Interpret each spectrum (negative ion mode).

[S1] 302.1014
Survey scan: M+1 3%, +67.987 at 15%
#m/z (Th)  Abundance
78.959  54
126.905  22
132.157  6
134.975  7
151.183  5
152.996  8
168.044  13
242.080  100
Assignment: Ion formula C9H21NO8P-; adduct and structure open. Likely class: Organic phosphoric acids and derivatives. RT 5.1 min. Collision energy 37.
Annotated peaks: 78.959 O3P-; 152.996 C3H6O5P-; 168.044 C4H11NO4P-; 242.080 C7H17NO6P- (loss of C2H4O2)
Possible structures (probability): Glycero-3-phosphocholine, C[N+](C)(C)CCOP(=O)([O-])OCC(O)CO as [M+HCOO]-: 28%; CN(C)CCOP(=O)(O)OCC(O)CO as [M+CH3COO]-: 9%; beta-glycerylphosphocholine, C[N+](C)(C)CCOP(=O)([O-])OC(CO)CO as [M+HCOO]-: 5%; something else: 58%

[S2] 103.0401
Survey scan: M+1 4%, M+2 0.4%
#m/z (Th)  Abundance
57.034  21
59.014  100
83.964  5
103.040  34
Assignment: Ion formula C4H7O3-; adduct and structure open. RT 5.2 min. Collision energy 37.
Annotated peaks: 57.034 C3H5O- (loss of CH2O2); 59.014 C2H3O2- (loss of C2H4O); 103.040 C4H7O3- (precursor)

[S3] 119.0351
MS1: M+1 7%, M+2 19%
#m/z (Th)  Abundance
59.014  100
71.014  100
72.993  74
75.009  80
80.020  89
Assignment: Ion formula C4H7O4-; adduct and structure open. RT 5.2 min. Collision energy 37.
Annotated peaks: 59.014 C2H3O2- (loss of C2H4O2); 71.014 C3H3O2- (loss of CH4O2); 72.993 C2HO3- (loss of C2H6O); 75.009 C2H3O3- (loss of C2H4O)

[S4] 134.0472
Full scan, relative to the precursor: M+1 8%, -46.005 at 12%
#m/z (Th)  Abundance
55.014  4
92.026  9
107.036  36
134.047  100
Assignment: Ion formula C5H4N5-; adduct and structure open. RT 5.2 min. Collision energy 37.
Annotated peaks: 92.026 C4H2N3- (loss of CH2N2); 107.036 C4H3N4- (loss of HCN); 134.047 C5H4N5- (precursor)

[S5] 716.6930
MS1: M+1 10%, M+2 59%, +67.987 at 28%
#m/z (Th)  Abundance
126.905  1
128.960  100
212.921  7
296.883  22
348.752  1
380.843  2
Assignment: Not annotated. RT 5.4 min. Collision energy 37.

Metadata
Sample origin: Mus musculus
Acquired on: Thermo Q Exactive Plus Orbitrap
Study design: Primary hepatocytes from GLS2 knockout and wild-type mice were compared after a glutamine-free period and 60 min of glutamine resupply. The aim was to find metabolite features altered by GLS2 loss and to test a retention time prediction model for identifying them.
Preparation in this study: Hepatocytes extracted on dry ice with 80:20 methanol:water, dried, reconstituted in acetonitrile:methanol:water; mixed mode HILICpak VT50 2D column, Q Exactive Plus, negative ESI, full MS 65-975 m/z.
Material: primary hepatocytes
Genotype: wild type
Time: 60 min after glutamine
Treatment: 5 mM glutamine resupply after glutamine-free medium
Data set: GLS2KO vs WT mouse hepatocytes
Accession: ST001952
